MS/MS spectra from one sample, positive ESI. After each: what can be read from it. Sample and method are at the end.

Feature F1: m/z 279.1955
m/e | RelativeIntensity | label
95.0855 | 83 | C7H11+
107.0855 | 129 | C8H11+
119.0856 | 78 | C9H11+
121.1013 | 104 | C9H13+
135.0804 | 90 | 
135.1169 | 88 | C10H15+
145.1012 | 199 | C11H13+
149.0962 | 105 | C10H13O+
159.1169 | 158 | C12H15+
163.1119 | 335 | C11H15O+
187.1481 | 103 | C14H19+ (loss of C3H8O3)
191.1067 | 130 | C12H15O2+ (loss of C5H12O)
193.1223 | 79 | C12H17O2+ (loss of C5H10O)
201.1637 | 163 | C15H21+ (loss of C2H6O3)
205.1227 | 98 | C13H17O2+ (loss of C4H10O)
205.1588 | 202 | C14H21O+ (loss of C3H6O2)
219.1394 | 114 | 
219.1744 | 276 | C15H23O+ (loss of C2H4O2)
229.1590 | 150 | C16H21O+ (loss of CH6O2)
247.1693 | 542 | C16H23O2+ (loss of CH4O)
261.1851 | 146 | C17H25O2+ (loss of H2O)
279.1955 | 1000 | C17H27O3+ (precursor)
Assignment: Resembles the [M+H]+ spectrum of Methyl jasmonate (CCC=CCC1C(=O)CCC1CC(=O)OC, m/z 225.1485); the precursor differs by +C4H6. That gives C17H26O3 ([M+H]+). The formula is firmer than the structure. tR 610 s.

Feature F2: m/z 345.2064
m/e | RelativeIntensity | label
81.0700 | 220 | C6H9+
95.0854 | 250 | C7H11+
107.0856 | 245 | C8H11+
119.0855 | 281 | C9H11+
133.1014 | 245 | C10H13+
145.1011 | 376 | C11H13+
157.1015 | 211 | C12H13+
171.1167 | 318 | C13H15+
173.0968 | 213 | C12H13O+
183.1168 | 240 | C14H15+
185.1323 | 275 | C14H17+
211.1124 | 253 | C15H15O+
211.1482 | 206 | C16H19+
225.1633 | 219 | C17H21+
253.1584 | 306 | C18H21O+ (loss of C3H8O3)
267.1744 | 276 | C19H23O+ (loss of C2H6O3)
271.1697 | 329 | C18H23O2+ (loss of C3H6O2)
285.1846 | 551 | C19H25O2+ (loss of C2H4O2)
295.1694 | 388 | C20H23O2+ (loss of CH6O2)
313.1797 | 579 | C20H25O3+ (loss of CH4O)
327.1953 | 312 | C21H27O3+ (loss of H2O)
345.2058 | 1000 | C21H29O4+ (precursor)
Assignment: Ion formula C21H29O4+; adduct and structure open. Confidence 1.00. tR 613 s.

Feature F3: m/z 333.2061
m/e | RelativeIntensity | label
81.0701 | 317 | C6H9+
95.0857 | 299 | C7H11+
107.0856 | 354 | C8H11+
109.0647 | 258 | C7H9O+
109.1009 | 280 | C8H13+
119.0856 | 385 | C9H11+
121.1011 | 339 | C9H13+
133.1009 | 285 | C10H13+
145.1011 | 395 | C11H13+
157.1013 | 311 | C12H13+
159.1169 | 446 | C12H15+
171.1168 | 298 | C13H15+
185.1326 | 296 | C14H17+
223.1490 | 268 | C17H19+
241.1589 | 301 | C17H21O+ (loss of C3H8O3)
255.1745 | 377 | C18H23O+ (loss of C2H6O3)
273.1847 | 522 | C18H25O2+ (loss of C2H4O2)
283.1687 | 478 | C19H23O2+ (loss of CH6O2)
287.1998 | 310 | C19H27O2+ (loss of CH2O2)
301.1791 | 838 | C19H25O3+ (loss of CH4O)
315.1953 | 463 | C20H27O3+ (loss of H2O)
333.2057 | 1000 | C20H29O4+ (precursor)
Assignment: Ion formula C20H29O4+; adduct and structure open. Confidence 1.00. tR 615 s.

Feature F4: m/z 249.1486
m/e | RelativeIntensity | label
93.0699 | 312 | C7H9+
95.0853 | 412 | C7H11+
105.0698 | 492 | C8H9+
107.0857 | 466 | C8H11+
119.0854 | 628 | C9H11+
133.1012 | 640 | C10H13+
137.0598 | 368 | C8H9O2+
147.0804 | 335 | C10H11O+
147.1167 | 612 | C11H15+
150.0677 | 449 | C9H10O2+•
157.1010 | 365 | C12H13+ (loss of C3H8O3)
161.0965 | 594 | C11H13O+ (loss of C4H8O2)
161.1323 | 524 | C12H17+ (loss of C3H4O3)
165.0907 | 308 | C10H13O2+ (loss of C5H8O)
171.1170 | 379 | C13H15+ (loss of C2H6O3)
175.1118 | 594 | C12H15O+ (loss of C3H6O2)
175.1485 | 413 | C13H19+ (loss of C2H2O3)
189.1276 | 1000 | C13H17O+ (loss of C2H4O2)
189.1637 | 352 | 
217.1222 | 625 | C14H17O2+ (loss of CH4O)
231.1383 | 345 | C15H19O2+ (loss of H2O)
249.1494 | 910 | C15H21O3+ (precursor)
Assignment: Ion formula C15H21O3+; adduct and structure open. Confidence 1.00. tR 616 s.

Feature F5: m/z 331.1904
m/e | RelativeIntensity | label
81.0699 | 248 | C6H9+
95.0854 | 271 | C7H11+
101.0597 | 737 | C5H9O2+
107.0856 | 318 | C8H11+
119.0856 | 285 | C9H11+
121.1012 | 318 | C9H13+
129.0546 | 675 | C6H9O3+
135.1168 | 315 | C10H15+
145.1010 | 282 | C11H13+
149.0962 | 365 | C10H13O+
153.1272 | 350 | C10H17O+
157.1014 | 259 | C12H13+
169.1012 | 266 | C13H13+
171.1169 | 390 | C13H15+
173.0965 | 242 | C12H13O+
211.1482 | 436 | C16H19+
213.1276 | 318 | C15H17O+
215.1071 | 326 | C14H15O2+
253.1586 | 602 | C18H21O+ (loss of C2H6O3)
271.1692 | 1000 | C18H23O2+ (loss of C2H4O2)
299.1640 | 364 | C19H23O3+ (loss of CH4O)
331.1897 | 770 | C20H27O4+ (precursor)
Assignment: Ion formula C20H27O4+; adduct and structure open. Confidence 1.00. tR 617 s.

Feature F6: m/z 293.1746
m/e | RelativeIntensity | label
85.0649 | 70 | C5H9O+
95.0856 | 21 | 
107.0855 | 28 | 
119.0854 | 22 | 
121.0648 | 151 | C8H9O+
135.0806 | 37 | 
145.1012 | 22 | 
149.0959 | 25 | 
159.1169 | 29 | 
163.0755 | 37 | 
173.1324 | 23 | 
177.0911 | 71 | C11H13O2+
177.1271 | 27 | 
191.1423 | 23 | 
201.1276 | 22 | 
219.1381 | 1000 | C14H19O2+ (loss of C3H6O2)
233.1537 | 47 | C15H21O2+ (loss of C2H4O2)
261.1484 | 96 | C16H21O3+ (loss of CH4O)
263.1645 | 21 | 
275.2002 | 22 | 
279.1592 | 27 | 
293.1747 | 108 | C17H25O4+ (precursor)
Assignment: Ion formula C17H25O4+; adduct and structure open. Confidence 1.00. tR 617 s.

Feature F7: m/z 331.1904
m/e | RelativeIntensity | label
81.0702 | 128 | C6H9+
95.0856 | 153 | C7H11+
107.0855 | 150 | C8H11+
119.0855 | 166 | C9H11+
121.1010 | 149 | C9H13+
133.1011 | 131 | C10H13+
145.1010 | 150 | C11H13+
147.1167 | 144 | C11H15+
149.0596 | 254 | C9H9O2+
159.1173 | 155 | C12H15+
171.1164 | 131 | C13H15+
173.0960 | 130 | C12H13O+
189.0907 | 132 | C12H13O2+
197.1326 | 170 | C15H17+
225.1281 | 156 | C16H17O+
239.1429 | 153 | C17H19O+ (loss of C3H8O3)
253.1584 | 133 | C18H21O+ (loss of C2H6O3)
271.1693 | 1000 | C18H23O2+ (loss of C2H4O2)
299.1639 | 306 | C19H23O3+ (loss of CH4O)
299.1998 | 178 | 
313.2156 | 164 | 
331.1894 | 451 | C20H27O4+ (precursor)
Assignment: Ion formula C20H27O4+; adduct and structure open. Confidence 1.00. tR 623 s.

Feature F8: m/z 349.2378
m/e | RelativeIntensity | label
81.0700 | 383 | C6H9+
93.0701 | 321 | C7H9+
95.0493 | 304 | C6H7O+
95.0856 | 385 | C7H11+
107.0856 | 523 | C8H11+
109.1013 | 1000 | C8H13+
119.0857 | 454 | C9H11+
121.1010 | 384 | C9H13+
123.1169 | 335 | C9H15+
133.1012 | 674 | C10H13+
135.1169 | 362 | C10H15+
145.1014 | 365 | C11H13+
161.0963 | 572 | C11H13O+
189.0911 | 340 | C12H13O2+
225.1098 | 335 | 
233.1535 | 431 | C15H21O2+
257.1543 | 298 | 
299.2004 | 368 | C20H27O2+ (loss of CH6O2)
317.1751 | 357 | 
317.2113 | 636 | C20H29O3+ (loss of CH4O)
331.2259 | 366 | C21H31O3+ (loss of H2O)
349.2366 | 864 | C21H33O4+ (precursor)
Assignment: Ion formula C21H33O4+; adduct and structure open. Confidence 1.00. tR 625 s.

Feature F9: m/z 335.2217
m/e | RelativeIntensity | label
81.0701 | 365 | C6H9+
93.0700 | 243 | C7H9+
95.0856 | 640 | C7H11+
105.0699 | 289 | C8H9+
107.0854 | 457 | C8H11+
109.0649 | 261 | C7H9O+
109.1014 | 367 | C8H13+
119.0859 | 362 | C9H11+
121.1011 | 345 | C9H13+
133.1012 | 321 | C10H13+
145.1009 | 385 | C11H13+
147.1169 | 313 | C11H15+
157.1016 | 260 | C12H13+
187.1481 | 240 | C14H19+
209.1173 | 937 | C12H17O3+
225.1644 | 238 | C17H21+
257.1899 | 291 | C18H25O+ (loss of C2H6O3)
275.2007 | 349 | C18H27O2+ (loss of C2H4O2)
285.1835 | 455 | 
303.1958 | 562 | C19H27O3+ (loss of CH4O)
317.2115 | 370 | C20H29O3+ (loss of H2O)
335.2228 | 1000 | C20H31O4+ (precursor)
Assignment: Ion formula C20H31O4+; adduct and structure open. Confidence 1.00. tR 627 s.

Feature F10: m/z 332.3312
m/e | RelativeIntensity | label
83.0493 | 8 | 
91.0542 | 459 | C7H7+
101.0597 | 43 | 
102.0630 | 16 | 
111.0441 | 39 | 
112.0474 | 19 | 
129.0546 | 37 | 
130.0580 | 19 | 
147.0651 | 26 | 
148.0685 | 12 | 
201.1122 | 25 | 
202.1154 | 30 | 
240.2686 | 284 | C16H34N+ (loss of C7H8)
314.2406 | 14 | 
332.3310 | 1000 | C23H42N+ (precursor)
Assignment: [M]+ of C23H42N: Benzyl-dimethyl-tetradecylammonium, CCCCCCCCCCCCCC[N+](C)(C)Cc1ccccc1, or an isomer much like it. Likely class: Benzene and substituted derivatives. Confidence 0.96. tR 627 s.
Structure candidates for C23H42N [M]+, most likely first: Benzyl-dimethyl-tetradecylammonium, CCCCCCCCCCCCCC[N+](C)(C)Cc1ccccc1 96% | something else 4%

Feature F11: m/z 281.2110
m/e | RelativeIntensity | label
81.0701 | 76 | C6H9+
95.0856 | 79 | C7H11+
98.9842 | 555 | 
105.0698 | 59 | C8H9+
107.0855 | 59 | C8H11+
109.1014 | 57 | C8H13+
119.0856 | 84 | C9H11+
123.1173 | 59 | C9H15+
133.1011 | 116 | C10H13+
147.1169 | 114 | C11H15+
161.0967 | 56 | 
175.1116 | 144 | 
179.1064 | 71 | C11H15O2+
203.1796 | 192 | C15H23+ (loss of C2H6O3)
207.1171 | 63 | 
207.1745 | 59 | C14H23O+ (loss of C3H6O2)
221.1344 | 56 | 
221.1904 | 287 | C15H25O+ (loss of C2H4O2)
231.1745 | 350 | C16H23O+ (loss of CH6O2)
249.1492 | 63 | 
249.1850 | 1000 | C16H25O2+ (loss of CH4O)
281.2152 | 90 | 
Assignment: Ion formula C17H29O3+; adduct and structure open. Confidence 1.00. tR 627 s.

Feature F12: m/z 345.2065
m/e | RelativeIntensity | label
81.0700 | 160 | C6H9+
93.0699 | 193 | C7H9+
95.0856 | 143 | C7H11+
107.0856 | 156 | C8H11+
119.0852 | 179 | C9H11+
133.1012 | 147 | C10H13+
157.1010 | 167 | C12H13+
169.1012 | 151 | C13H13+
171.1172 | 143 | C13H15+
197.1327 | 224 | C15H17+
209.1332 | 160 | C16H17+
211.1480 | 140 | C16H19+
253.1582 | 203 | C18H21O+ (loss of C3H8O3)
267.1741 | 487 | C19H23O+ (loss of C2H6O3)
271.1690 | 140 | C18H23O2+ (loss of C3H6O2)
285.1846 | 171 | C19H25O2+ (loss of C2H4O2)
295.1698 | 135 | C20H23O2+ (loss of CH6O2)
296.2295 | 187 | 
313.1792 | 441 | C20H25O3+ (loss of CH4O)
313.2183 | 237 | 
327.1950 | 302 | C21H27O3+ (loss of H2O)
345.2057 | 1000 | C21H29O4+ (precursor)
Assignment: Ion formula C21H29O4+; adduct and structure open. Confidence 1.00. tR 629 s.

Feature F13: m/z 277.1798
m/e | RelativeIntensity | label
95.0855 | 79 | C7H11+
107.0855 | 71 | C8H11+
109.1011 | 91 | C8H13+
119.0855 | 141 | C9H11+
133.1012 | 94 | C10H13+
135.0804 | 76 | C9H11O+
143.0858 | 95 | 
147.0805 | 81 | C10H11O+
147.1169 | 71 | C11H15+
157.1012 | 79 | C12H13+
159.1173 | 90 | C12H15+
161.0961 | 434 | C11H13O+
175.1117 | 116 | C12H15O+
185.1327 | 85 | 
189.0910 | 141 | C12H13O2+ (loss of C5H12O)
199.1487 | 98 | C15H19+ (loss of C2H6O3)
203.1069 | 77 | C13H15O2+ (loss of C4H10O)
203.1431 | 694 | C14H19O+ (loss of C3H6O2)
217.1589 | 493 | C15H21O+ (loss of C2H4O2)
221.1172 | 245 | C13H17O3+ (loss of C4H8)
245.1537 | 369 | C16H21O2+ (loss of CH4O)
277.1797 | 1000 | C17H25O3+ (precursor)
Assignment: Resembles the [M+H-2H2O]+ spectrum of Canangalia H (COC(=O)C=C(C)CCC1C(C)(O)CCC(O)C1(C)C, m/z 249.1849); the precursor differs by +CO. That gives C17H25O3+. The link is tentative. tR 632 s.

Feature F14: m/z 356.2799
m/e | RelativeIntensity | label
79.0544 | 154 | C6H7+
81.0701 | 515 | C6H9+
83.0857 | 298 | C6H11+
85.0649 | 129 | C5H9O+
88.1122 | 157 | C5H14N+
93.0700 | 319 | C7H9+
95.0855 | 461 | C7H11+
97.0649 | 174 | C6H9O+
97.1012 | 203 | C7H13+
107.0856 | 288 | C8H11+
109.1013 | 210 | C8H13+
121.1012 | 202 | C9H13+
135.1168 | 283 | C10H15+
149.1326 | 166 | C11H17+
168.1384 | 136 | C10H18NO+
170.1541 | 163 | C10H20NO+
184.1696 | 144 | C11H22NO+
214.1439 | 150 | C11H20NO3+
228.1597 | 124 | C12H22NO3+
292.2269 | 489 | C18H30NO2+ (loss of C2H8O2)
324.2533 | 313 | C19H34NO3+ (loss of CH4O)
356.2798 | 1000 | C20H38NO4+ (precursor)
Assignment: Ion formula C20H38NO4+; adduct and structure open. Confidence 1.00. tR 637 s.

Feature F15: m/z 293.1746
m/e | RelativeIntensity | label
81.0700 | 62 | C6H9+
95.0858 | 62 | C7H11+
97.0649 | 47 | C6H9O+
101.0597 | 783 | C5H9O2+
107.0855 | 63 | C8H11+
109.1011 | 49 | C8H13+
119.0853 | 48 | C9H11+
121.1011 | 51 | C9H13+
125.0232 | 56 | C6H5O3+
129.0546 | 958 | C6H9O3+
133.1011 | 45 | C10H13+
145.1013 | 63 | C11H13+
159.1170 | 82 | C12H15+
163.0757 | 50 | C10H11O2+
163.1122 | 49 | C11H15O+
173.1324 | 44 | C13H17+
191.1064 | 180 | C12H15O2+
219.1378 | 327 | C14H19O2+ (loss of C3H6O2)
233.1536 | 918 | C15H21O2+ (loss of C2H4O2)
233.1868 | 50 | 
261.1484 | 1000 | C16H21O3+ (loss of CH4O)
293.1780 | 174 | C17H25O4+ (precursor)
Assignment: Likely formula C17H24O4 ([M+H]+, ion C17H25O4+). Confidence 0.98. tR 638 s.
Structure candidates for C17H24O4 [M+H]+, most likely first: COC(=O)CCCC(=O)c1cc(C(C)C)c(OC)cc1C 11% | methyl 5-(4-ethoxy-2,3,6-trimethylphenyl)-5-oxopentanoate, CCOc1cc(C)c(C(=O)CCCC(=O)OC)c(C)c1C 6% | something else 83%

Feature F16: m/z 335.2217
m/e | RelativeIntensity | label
81.0700 | 38 | 
85.0649 | 74 | C5H9O+
93.0701 | 35 | 
95.0854 | 41 | C7H11+
109.1012 | 34 | 
119.0852 | 46 | C9H11+
121.1012 | 35 | 
133.1010 | 33 | 
137.0601 | 32 | 
159.1170 | 37 | 
173.1324 | 31 | 
179.1067 | 40 | C11H15O2+
205.1228 | 91 | C13H17O2+
209.1162 | 65 | 
219.1381 | 1000 | C14H19O2+
243.1747 | 32 | 
247.1696 | 82 | C16H23O2+ (loss of C4H8O2)
271.1699 | 34 | 
275.2021 | 36 | 
285.1847 | 38 | 
303.1960 | 129 | C19H27O3+ (loss of CH4O)
335.2249 | 106 | C20H31O4+ (precursor)
Assignment: Ion formula C20H31O4+; adduct and structure open. Confidence 1.00. tR 642 s.

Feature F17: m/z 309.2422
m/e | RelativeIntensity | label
81.0700 | 69 | C6H9+
91.0542 | 117 | C7H7+
93.0699 | 50 | C7H9+
95.0855 | 63 | C7H11+
105.0699 | 102 | C8H9+
107.0855 | 37 | C8H11+
109.1012 | 39 | C8H13+
119.0855 | 133 | C9H11+
121.1012 | 54 | C9H13+
133.1012 | 545 | C10H13+
135.1167 | 48 | 
147.1168 | 182 | C11H15+
161.0962 | 72 | 
161.1326 | 62 | C12H17+
165.0911 | 46 | C10H13O2+
175.1482 | 63 | C13H19+
179.1067 | 161 | 
231.2108 | 587 | C17H27+ (loss of C2H6O3)
241.1949 | 44 | 
249.2212 | 96 | C17H29O+ (loss of C2H4O2)
259.2056 | 146 | C18H27O+ (loss of CH6O2)
277.2159 | 1000 | C18H29O2+ (loss of CH4O)
Assignment: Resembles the [M+H]+ spectrum of Methyl jasmonate (CCC=CCC1C(=O)CCC1CC(=O)OC, m/z 225.1485); the precursor differs by +C6H12. Likely C19H32O3, observed as [M+H]+. The formula is firmer than the structure. tR 650 s.

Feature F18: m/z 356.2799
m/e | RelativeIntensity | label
79.0545 | 75 | C6H7+
81.0701 | 132 | C6H9+
83.0856 | 72 | C6H11+
87.0806 | 88 | C5H11O+
93.0699 | 75 | C7H9+
95.0856 | 206 | C7H11+
96.0808 | 537 | C6H10N+
97.0648 | 101 | C6H9O+
109.1012 | 118 | C8H13+
114.0914 | 1000 | C6H12NO+
119.0857 | 95 | C9H11+
121.0649 | 114 | C8H9O+
129.0909 | 135 | C7H13O2+
130.1591 | 162 | C8H20N+
135.0804 | 105 | C9H11O+
137.0965 | 85 | C9H13O+
146.1176 | 146 | C7H16NO2+
163.0756 | 91 | C10H11O2+
264.2036 | 78 | 
292.2269 | 106 | C18H30NO2+ (loss of C2H8O2)
324.2534 | 157 | C19H34NO3+ (loss of CH4O)
356.2796 | 505 | C20H38NO4+ (precursor)
Assignment: Ion formula C20H38NO4+; adduct and structure open. Likely class: Fatty Acyls. Confidence 1.00. tR 651 s.

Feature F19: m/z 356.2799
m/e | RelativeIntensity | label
81.0702 | 124 | C6H9+
83.0856 | 93 | C6H11+
89.0599 | 121 | 
93.0697 | 101 | C7H9+
95.0493 | 58 | C6H7O+
95.0857 | 132 | C7H11+
97.1015 | 65 | C7H13+
107.0854 | 83 | C8H11+
109.1013 | 69 | C8H13+
133.0865 | 227 | 
133.1012 | 87 | C10H13+
135.1172 | 70 | C10H15+
142.1227 | 1000 | C8H16NO+
151.1116 | 64 | C10H15O+
171.1407 | 62 | 
174.1485 | 274 | C9H20NO2+
264.2906 | 59 | 
283.1750 | 126 | 
300.7748 | 63 | 
321.2802 | 130 | 
329.9959 | 59 | 
338.3412 | 106 | 
Assignment: Ion formula C20H38NO4+; adduct and structure open. Confidence 0.97. tR 657 s.
Structure candidates for C20H37NO4 [M+H]+, most likely first: 4-(2-oxododecanoylamino)octanoic acid, CCCCCCCCCCC(=O)C(=O)NC(CCCC)CCC(=O)O 7% | 6-methyl-4-(2-oxododecanoylamino)heptanoic acid, CCCCCCCCCCC(=O)C(=O)NC(CCC(=O)O)CC(C)C 3% | something else 90%

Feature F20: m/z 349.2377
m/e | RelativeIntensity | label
81.0701 | 61 | C6H9+
83.0856 | 49 | C6H11+
85.0649 | 150 | C5H9O+
93.0699 | 91 | C7H9+
95.0856 | 59 | C7H11+
97.0649 | 165 | C6H9O+
105.0699 | 59 | C8H9+
107.0857 | 63 | C8H11+
109.0649 | 52 | C7H9O+
119.0855 | 64 | C9H11+
121.0648 | 73 | C8H9O+
135.0803 | 75 | C9H11O+
145.1013 | 50 | C11H13+
147.0806 | 64 | C10H11O+
159.0803 | 64 | C11H11O+
163.1117 | 79 | C11H15O+
187.1120 | 55 | C13H15O+
189.1270 | 64 | C13H17O+
233.1537 | 1000 | C15H21O2+
285.1848 | 76 | C19H25O2+ (loss of C2H8O2)
317.2111 | 203 | C20H29O3+ (loss of CH4O)
349.2379 | 571 | C21H33O4+ (precursor)
Assignment: Likely formula C21H32O4 ([M+H]+, ion C21H33O4+). Confidence 0.71. tR 657 s.

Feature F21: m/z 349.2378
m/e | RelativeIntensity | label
81.0702 | 125 | C6H9+
83.0857 | 88 | C6H11+
93.0699 | 138 | C7H9+
95.0494 | 82 | C6H7O+
95.0854 | 162 | C7H11+
97.0649 | 223 | C6H9O+
105.0702 | 122 | C8H9+
107.0857 | 104 | C8H11+
109.1015 | 104 | C8H13+
119.0858 | 97 | C9H11+
121.0649 | 91 | C8H9O+
133.1012 | 163 | C10H13+
135.0801 | 139 | C9H11O+
145.1015 | 87 | C11H13+
147.1171 | 79 | C11H15+
171.1174 | 87 | C13H15+
209.1173 | 162 | C12H17O3+
285.1861 | 122 | C19H25O2+ (loss of C2H8O2)
289.2175 | 85 | C19H29O2+ (loss of C2H4O2)
317.2113 | 411 | C20H29O3+ (loss of CH4O)
332.2678 | 177 | 
349.2388 | 1000 | C21H33O4+ (precursor)
Assignment: Ion formula C21H33O4+; adduct and structure open. Confidence 0.99. tR 663 s.

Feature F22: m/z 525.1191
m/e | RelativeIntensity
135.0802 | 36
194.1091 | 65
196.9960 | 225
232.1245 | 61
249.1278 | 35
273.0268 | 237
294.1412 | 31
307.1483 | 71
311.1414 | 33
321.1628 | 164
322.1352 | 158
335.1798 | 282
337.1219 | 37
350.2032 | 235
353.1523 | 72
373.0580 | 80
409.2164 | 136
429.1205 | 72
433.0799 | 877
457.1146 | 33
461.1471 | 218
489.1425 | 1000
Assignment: No annotation. tR 669 s.

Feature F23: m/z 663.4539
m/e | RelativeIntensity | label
327.0781 | 293 | 
383.1408 | 445 | C22H24O4P+
439.2032 | 573 | C26H32O4P+
495.2657 | 1000 | C30H40O4P+
551.3284 | 542 | C34H48O4P+
607.3911 | 292 | C38H56O4P+ (loss of C4H8)
663.4546 | 71 | C42H64O4P+ (precursor)
Assignment: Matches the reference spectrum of Tris(2,4-di-tert-butylphenyl)phosphate. Formula C42H63O4P, ion [M+H]+, structure CC(C)(C)c1ccc(OP(=O)(Oc2ccc(C(C)(C)C)cc2C(C)(C)C)Oc2ccc(C(C)(C)C)cc2C(C)(C)C)c(C(C)(C)C)c1. Compound class: Organic phosphoric acids and derivatives. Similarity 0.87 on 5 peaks. tR 669 s.

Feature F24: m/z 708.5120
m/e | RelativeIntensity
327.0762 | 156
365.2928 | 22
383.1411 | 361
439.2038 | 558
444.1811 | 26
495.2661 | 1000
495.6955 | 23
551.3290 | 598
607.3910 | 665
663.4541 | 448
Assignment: Unassigned. tR 670 s.

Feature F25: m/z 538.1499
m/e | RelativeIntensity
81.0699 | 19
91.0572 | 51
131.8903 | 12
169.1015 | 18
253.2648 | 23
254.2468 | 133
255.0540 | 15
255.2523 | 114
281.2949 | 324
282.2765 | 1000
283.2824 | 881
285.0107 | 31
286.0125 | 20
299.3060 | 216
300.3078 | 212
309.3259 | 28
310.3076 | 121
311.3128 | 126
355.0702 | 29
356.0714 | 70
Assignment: Unassigned. tR 672 s.

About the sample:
Source given for the study: environmental samples
Mass spectrometer: Q Exactive
Study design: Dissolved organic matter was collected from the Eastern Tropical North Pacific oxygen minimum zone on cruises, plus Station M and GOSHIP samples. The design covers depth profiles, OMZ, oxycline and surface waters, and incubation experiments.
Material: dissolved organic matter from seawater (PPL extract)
Extract: solid phase extraction (PPL), methanol
Method: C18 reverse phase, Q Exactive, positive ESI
Study: Lab ETNP 2017 and 2018
